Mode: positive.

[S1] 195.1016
167.0703 / 100 [C9H11O3+ loss of C2H4] | 95.0491 / 74 [C6H7O+] | 179.0928 / 27 | 149.0599 / 23 [C9H9O2+ loss of C2H6O] | 137.0822 / 17 | 168.0759 / 13 | 113.0822 / 12 | 123.0806 / 12 [C8H11O+ loss of C3H4O2] | 113.9639 / 12 | 153.1136 / 11 | 135.0442 / 11 [C8H7O2+ loss of C3H8O] | 155.0927 / 11 | 131.9747 / 7 | 151.0975 / 6 | 112.0875 / 6 | 58.0660 / 6 | 111.0920 / 6 | 138.1028 / 6
Likely formula C11H14O3 ([M+H]+, ion C11H15O3+). (p = 0.90). tR 3.3 min.
Structure candidates for C11H14O3 [M+H]+, most likely first: 6% Butyl paraben, CCCCOC(=O)c1ccc(O)cc1; 4% Ethyl 4-ethoxybenzoate, CCOC(=O)c1ccc(OCC)cc1; 90% something else

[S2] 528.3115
387.2892 / 100 [C25H39O3+] | 388.2928 / 35 | 104.1070 / 23 [C5H14NO+] | 81.0700 / 16 [C6H9+] | 67.0545 / 16 [C5H7+] | 93.0699 / 14 [C7H9+] | 95.0855 / 12 [C7H11+] | 91.0541 / 12 [C7H7+] | 79.0544 / 11 [C6H7+] | 105.0699 / 9 [C8H9+] | 119.0856 / 8 [C9H11+] | 107.0856 / 7 [C8H11+] | 121.1013 / 7 [C9H13+] | 471.2491 / 7 [C24H40O7P+ loss of C3H7N] | 184.0735 / 7 [C5H15NO4P+] | 131.0857 / 6 [C10H11+] | 133.1013 / 6 [C10H13+] | 109.1014 / 5 [C8H13+]
The ion is C27H47NO7P+. (p = 0.99). tR 3.5 min.

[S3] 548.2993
363.2893 / 100 [C23H39O3+] | 364.2926 / 32 | 81.0700 / 23 [C6H9+] | 95.0855 / 23 [C7H11+] | 67.0546 / 19 [C5H7+] | 93.0699 / 14 [C7H9+] | 69.0702 / 9 [C5H9+] | 184.0735 / 9 [C5H15NO4P+] | 88.0393 / 9 [C3H6NO2+] | 109.1013 / 9 [C8H13+] | 79.0544 / 9 [C6H7+] | 107.0856 / 8 [C8H11+] | 104.1070 / 8 [C5H14NO+] | 121.1013 / 6 [C9H13+] | 57.0339 / 5 [C3H5O+] | 55.0547 / 5 [C4H7+] | 105.0700 / 5 [C8H9+] | 83.0856 / 4 [C6H11+]
The ion is C26H47NO9P+. Likely class: Glycerophospholipids. (p = 0.93). tR 3.5 min.

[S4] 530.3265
389.3050 / 100 [C25H41O3+] | 390.3084 / 35 | 104.1070 / 22 [C5H14NO+] | 184.0735 / 22 [C5H15NO4P+] | 81.0700 / 17 [C6H9+] | 93.0698 / 17 [C7H9+] | 95.0855 / 16 [C7H11+] | 67.0546 / 16 [C5H7+] | 79.0544 / 11 [C6H7+] | 91.0542 / 11 [C7H7+] | 107.0855 / 10 [C8H11+] | 121.1013 / 9 [C9H13+] | 119.0857 / 9 [C9H11+] | 105.0699 / 9 [C8H9+] | 69.0701 / 8 [C5H9+] | 133.1012 / 7 [C10H13+] | 109.1012 / 7 [C8H13+] | 86.0965 / 6 [C5H12N+]
The ion is C27H49NO7P+. (p = 1.00). tR 3.8 min.

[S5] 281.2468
69.0702 / 100 [C5H9+] | 97.1012 / 96 [C7H13+] | 83.0856 / 94 [C6H11+] | 95.0855 / 64 [C7H11+] | 81.0701 / 58 [C6H9+] | 57.0704 / 46 [C4H9+] | 109.1014 / 44 [C8H13+] | 55.0547 / 44 | 111.1169 / 40 [C8H15+] | 245.2265 / 33 [C18H29+ loss of 2 H2O] | 71.0858 / 32 [C5H11+] | 184.0739 / 31 | 121.1013 / 31 [C9H13+] | 104.1069 / 29 | 133.1017 / 29 [C10H13+] | 263.2369 / 28 [C18H31O+ loss of H2O] | 149.1325 / 28 [C11H17+] | 67.0546 / 27 [C5H7+]
C18H32O2, seen as [M+H]+: FA 18:2. The chain is known only by its carbons and double bonds. tR 3.9 min.

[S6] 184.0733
184.0736 / 100 [C5H15NO4P+ (precursor)] | 86.0965 / 49 [C5H12N+ loss of H3PO4] | 125.0000 / 30 [C2H6O4P+ loss of C3H9N] | 60.0812 / 11 [C3H10N+] | 72.0810 / 4 [C4H10N+] | 113.9638 / 3 | 87.0997 / 3 | 160.9772 / 3 | 97.0761 / 2 | 131.9744 / 2 | 111.0918 / 2 | 168.1133 / 2 | 70.0654 / 2 | 98.9841 / 2 | 59.0608 / 2 | 162.9926 / 2 | 71.0731 / 1
The ion is C5H15NO4P+. May be an in-source fragment. (p = 1.00). tR 4.2 min.

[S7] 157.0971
111.0919 / 100 [C6H11N2+ loss of CH2O2] | 113.1075 / 85 [C6H13N2+ loss of CO2] | 112.0883 / 69 | 114.1040 / 68 | 70.0654 / 63 [C4H8N+ loss of C3H5NO2] | 72.0811 / 61 [C4H10N+ loss of C3H3NO2] | 115.0868 / 61 [C5H11N2O+ loss of C2H2O] | 97.0761 / 53 [C5H9N2+ loss of C2H4O2] | 140.0840 / 46 | 96.0808 / 44 [C6H10N+ loss of CH3NO2] | 87.0563 / 43 [C3H7N2O+ loss of C4H6O] | 112.0770 / 43 | 100.0758 / 43 [C5H10NO+ loss of C2H3NO] | 116.0707 / 37 [C5H10NO2+ loss of C2H3N] | 128.9509 / 36 | 146.9616 / 33 | 55.9349 / 32 | 112.1123 / 32
The ion is C7H13N2O2+. (p = 0.99). tR 4.3 min.

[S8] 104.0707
58.0656 / 100 [C3H8N+ loss of CH2O2] | 59.0608 / 65 | 62.9294 / 16 | 60.0448 / 14 [C2H6NO+ loss of C2H4O] | 88.0394 / 11 [C3H6NO2+ loss of CH4] | 86.0965 / 11 | 104.0706 / 6 [C4H10NO2+ (precursor)] | 88.0757 / 6 | 86.0601 / 6 [C4H8NO+ loss of H2O] | 64.0185 / 4 | 64.9276 / 4 | 85.0761 / 4 | 60.0642 / 4
Likely formula C4H9NO2 ([M+H]+, ion C4H10NO2+). (p = 0.93). tR 4.4 min.

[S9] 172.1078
72.0811 / 100 [C4H10N+] | 111.0919 / 93 [C6H11N2+ loss of CH3NO2] | 129.1025 / 63 [C6H13N2O+ loss of HNCO] | 156.1154 / 57 | 113.0711 / 52 [C5H9N2O+ loss of C2H5NO] | 89.0710 / 45 [C3H9N2O+ loss of C4H5NO] | 172.1082 / 43 [C7H14N3O2+ (precursor)] | 113.1075 / 36 [C6H13N2+ loss of CHNO2] | 155.0815 / 36 [C7H11N2O2+ loss of NH3] | 112.0759 / 35 [C6H10NO+ loss of CH4N2O] | 70.0655 / 35 [C4H8N+] | 116.0707 / 34 [C5H10NO2+ loss of C2H4N2] | 72.0447 / 33 [C3H6NO+] | 59.0608 / 33 [C2H7N2+] | 127.0868 / 32 [C6H11N2O+ loss of CH3NO] | 111.0567 / 31 | 85.0760 / 30 [C4H9N2+ loss of C3H5NO2] | 130.0993 / 29
Likely formula C7H13N3O2 ([M+H]+, ion C7H14N3O2+). (p = 0.82). tR 4.4 min.

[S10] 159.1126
72.0811 / 100 [C4H10N+ loss of C3H5NO2] | 120.0558 / 50 | 115.0869 / 50 [C5H11N2O+ loss of C2H4O] | 116.0708 / 48 [C5H10NO2+ loss of C2H5N] | 128.9510 / 36 | 70.0655 / 35 [C4H8N+ loss of C3H7NO2] | 100.0758 / 32 [C5H10NO+ loss of C2H5NO] | 143.1181 / 31 | 114.0915 / 30 [C6H12NO+ loss of CH3NO] | 55.9349 / 29 | 146.9635 / 28 | 87.0554 / 28 [C3H7N2O+ loss of C4H8O] | 98.0601 / 25 [C5H8NO+ loss of C2H7NO] | 113.1075 / 25 [C6H13N2+ loss of CH2O2] | 98.0964 / 23 [C6H12N+ loss of CH3NO2] | 159.1151 / 22 | 141.1024 / 20 [C7H13N2O+ loss of H2O] | 131.9745 / 20
Likely formula C7H14N2O2 ([M+H]+, ion C7H15N2O2+). (p = 0.95). tR 4.7 min.
Structure candidates for C7H14N2O2 [M+H]+, most likely first: 15% CC(=O)C(=O)NCCCCN (in silico); 3% CC(=N)CCCC(N)C(=O)O (in silico); 82% something else

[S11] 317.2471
317.2471 / 100 [C21H33O2+ (precursor)] | 105.0700 / 63 [C8H9+] | 131.0858 / 61 [C10H11+] | 81.0700 / 53 [C6H9+] | 285.2207 / 48 [C20H29O+ loss of CH4O] | 145.1014 / 44 [C11H13+] | 67.0546 / 42 [C5H7+] | 119.0857 / 41 [C9H11+] | 95.0855 / 39 [C7H11+] | 183.1171 / 37 | 91.0542 / 36 [C7H7+] | 201.1277 / 35 [C14H17O+] | 157.1012 / 33 [C12H13+] | 267.2103 / 28 [C20H27+ loss of CH6O2] | 129.0700 / 28 [C10H9+] | 133.1014 / 25 [C10H13+] | 93.0699 / 25 [C7H9+] | 117.0700 / 23 [C9H9+]
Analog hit: FA 20:4;O | [M+H-H2O]+ | delta +14.0157 | +CH2. That gives C21H33O2+. Likely change: one more CH2 (methylated form or homolog). The formula is firmer than the structure. tR 4.8 min.

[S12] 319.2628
119.0858 / 100 [C9H11+] | 133.1015 / 97 [C10H13+] | 105.0712 / 83 | 287.2362 / 82 [C20H31O+ loss of CH4O] | 319.2631 / 76 [C21H35O2+ (precursor)] | 147.1171 / 70 [C11H15+] | 81.0701 / 67 [C6H9+] | 121.1014 / 63 [C9H13+] | 175.1144 / 58 | 245.2260 / 58 [C18H29+ loss of C3H6O2] | 95.0856 / 55 [C7H11+] | 93.0700 / 53 [C7H9+] | 161.0963 / 49 [C11H13O+] | 107.0869 / 43 | 57.0704 / 41 [C4H9+] | 91.0552 / 41 [C7H7+] | 131.0859 / 41 [C10H11+] | 83.0858 / 37 [C6H11+]
The ion is C21H35O2+. (p = 0.99). tR 5.1 min.

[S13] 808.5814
146.9820 / 100 [C2H5NaO4P+] | 184.0736 / 99 | 86.0965 / 49 [C5H12N+] | 625.5170 / 9 | 95.0856 / 9 [C7H11+] | 81.0700 / 7 [C6H9+] | 69.0702 / 7 | 83.0857 / 6 [C6H11+] | 67.0546 / 5 | 125.0000 / 5 | 109.1013 / 4 [C8H13+] | 626.5197 / 4 | 121.1015 / 4 [C9H13+] | 603.5351 / 4 | 93.0698 / 3 | 749.5106 / 3 [C41H75NaO8P+ loss of C3H9N] | 135.1171 / 3 [C10H15+] | 97.1012 / 3 [C7H13+]
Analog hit: PC 34:1 | [M+Na]+ | delta +26.0157 | +C2H2. Likely C44H84NO8P, observed as [M+Na]+. The formula is firmer than the structure. tR 5.2 min.

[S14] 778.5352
146.9819 / 100 [C2H5NaO4P+] | 184.0735 / 78 | 86.0965 / 54 [C5H12N+] | 595.4698 / 14 | 95.0855 / 8 [C7H11+] | 81.0700 / 8 [C6H9+] | 596.4737 / 6 | 67.0546 / 6 [C5H7+] | 719.4610 / 5 [C39H69NaO8P+ loss of C3H9N] | 71.0857 / 5 [C5H11+] | 57.0703 / 5 [C4H9+] | 124.9997 / 4 | 69.0702 / 4 [C5H9+] | 93.0699 / 4 | 109.1013 / 4 | 573.4870 / 3 | 71.0732 / 3 | 121.1013 / 3
Likely formula C42H78NO8P ([M+Na]+, ion C42H78NNaO8P+). Likely class: Glycerophospholipids. (p = 0.95). tR 5.6 min.

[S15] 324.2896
324.2893 / 100 [C20H38NO2+ (precursor)] | 83.0856 / 27 [C6H11+] | 57.0703 / 26 [C4H9+] | 69.0702 / 25 [C5H9+] | 81.0700 / 25 [C6H9+] | 95.0855 / 24 [C7H11+] | 97.1012 / 24 [C7H13+] | 71.0858 / 22 [C5H11+] | 247.2417 / 19 [C18H31+ loss of C2H7NO2] | 135.1169 / 18 [C10H15+] | 265.2520 / 17 [C18H33O+ loss of C2H5NO] | 109.1012 / 17 [C8H13+] | 85.1012 / 16 [C6H13+] | 121.1013 / 16 [C9H13+] | 149.1325 / 16 [C11H17+] | 107.0856 / 11 [C8H11+] | 163.1481 / 10 [C12H19+] | 67.0545 / 10 [C5H7+]
The ion is C20H38NO2+. (p = 1.00). tR 5.7 min.

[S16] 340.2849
340.2841 / 100 [C20H38NO3+ (precursor)] | 60.0448 / 69 [C2H6NO+] | 280.2627 / 54 [C18H34NO+ loss of C2H4O2] | 298.2731 / 53 [C18H36NO2+ loss of C2H2O] | 95.0855 / 36 [C7H11+] | 83.0856 / 32 [C6H11+] | 69.0702 / 31 [C5H9+] | 97.1011 / 27 [C7H13+] | 81.0707 / 26 [C6H9+] | 322.2792 / 26 | 200.1648 / 24 [C11H22NO2+] | 109.1012 / 24 [C8H13+] | 170.1903 / 22 [C11H24N+] | 57.0703 / 21 [C4H9+] | 85.0760 / 21 | 263.2363 / 19 [C18H31O+ loss of C2H7NO2] | 142.1592 / 19 [C9H20N+] | 71.0858 / 19 [C5H11+]
The ion is C20H38NO3+. (p = 1.00). tR 5.7 min.

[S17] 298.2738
298.2734 / 100 [C18H36NO2+ (precursor)] | 81.0700 / 32 [C6H9+] | 95.0855 / 29 [C7H11+] | 57.0703 / 27 [C4H9+] | 69.0702 / 27 [C5H9+] | 83.0856 / 25 [C6H11+] | 97.1022 / 25 [C7H13+] | 109.1025 / 22 | 71.0858 / 21 [C5H11+] | 280.2624 / 19 [C18H34NO+ loss of H2O] | 142.1595 / 14 [C9H20N+] | 111.1182 / 12 | 123.1170 / 12 [C9H15+] | 141.1278 / 10 | 121.1015 / 10 [C9H13+] | 67.0545 / 10 [C5H7+] | 245.2264 / 9 [C18H29+ loss of 2 H2O + NH3] | 133.1013 / 9 [C10H13+]
Level 3: related to FA 18:2, with +H3N (+17.0265 Da). That gives C18H36NO2+. The scaffold is a hypothesis. Possibly an in-source product of S16. tR 5.8 min.

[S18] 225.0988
179.0930 / 100 [C8H11N4O+ loss of CH2O2] | 137.0825 / 85 [C6H9N4+ loss of C3H4O3] | 165.0773 / 59 [C7H9N4O+ loss of C2H4O2] | 183.0881 / 40 [C7H11N4O2+ loss of C2H2O] | 113.0824 / 29 [C4H9N4+] | 155.0951 / 24 | 141.0791 / 18 | 197.1039 / 18 [C8H13N4O2+ loss of CO] | 161.0821 / 15 [C8H9N4+ loss of CH2O2 + H2O] | 161.9719 / 13 | 69.0708 / 12 [C5H9+] | 70.0654 / 11 [C4H8N+] | 165.0088 / 10 | 95.0614 / 9 [C5H7N2+] | 136.0890 / 8 | 95.0865 / 8 [C7H11+] | 180.0990 / 8 | 83.0864 / 8 [C6H11+]
Likely formula C9H12N4O3 ([M+H]+, ion C9H13N4O3+). (p = 0.77). tR 5.9 min.

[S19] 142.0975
100.0869 / 100 [C4H10N3+ loss of C2H2O] | 59.0608 / 82 [C2H7N2+ loss of C4H5NO] | 113.9638 / 65 | 56.0500 / 63 [C3H6N+ loss of C3H6N2O] | 84.0808 / 62 [C5H10N+ loss of CH2N2O] | 125.1075 / 48 | 83.0604 / 41 [C4H7N2+ loss of C2H5NO] | 98.0602 / 38 [C5H8NO+ loss of CH4N2] | 70.0654 / 37 [C4H8N+ loss of C2H4N2O] | 97.0760 / 36 [C5H9N2+ loss of CH3NO] | 131.9744 / 35 | 98.0964 / 32 | 99.0917 / 32 [C5H11N2+ loss of HNCO] | 100.0505 / 32 [C3H6N3O+ loss of C3H6] | 142.0994 / 32 | 101.0710 / 31 [C4H9N2O+ loss of C2H3N] | 98.0723 / 28 [C4H8N3+ loss of C2H4O] | 72.0810 / 27 [C4H10N+ loss of C2H2N2O]
The ion is C6H12N3O+. (p = 0.98). tR 6.4 min.

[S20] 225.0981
179.0929 / 100 [C8H11N4O+ loss of CH2O2] | 137.0824 / 79 [C6H9N4+ loss of C3H4O3] | 165.0772 / 61 [C7H9N4O+ loss of C2H4O2] | 183.0880 / 34 [C7H11N4O2+ loss of C2H2O] | 113.0822 / 25 [C4H9N4+] | 155.0927 / 24 [C6H11N4O+ loss of C3H2O2] | 157.0060 / 18 | 185.0013 / 15 | 197.1036 / 15 [C8H13N4O2+ loss of CO] | 141.0791 / 14 | 165.0086 / 14 | 161.9696 / 14 | 161.0823 / 14 [C8H9N4+ loss of CH2O2 + H2O] | 180.0987 / 11 | 97.0760 / 10 [C5H9N2+] | 117.9798 / 10 | 95.0604 / 10 [C5H7N2+] | 136.0874 / 10 [C7H10N3+ loss of C2H3NO3]
Likely formula C9H12N4O3 ([M+H]+, ion C9H13N4O3+). (p = 0.77). tR 6.5 min.

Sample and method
Organism: Mus musculus
Mass spectrometer: Q-Exactive
Preparation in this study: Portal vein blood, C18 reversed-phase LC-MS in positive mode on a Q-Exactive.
Genotype: LDLR knockout
Material: portal vein blood
Medium: high-fat diet
Method: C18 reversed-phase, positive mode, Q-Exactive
Dataset: Mouse Blood Metabolites
Accession: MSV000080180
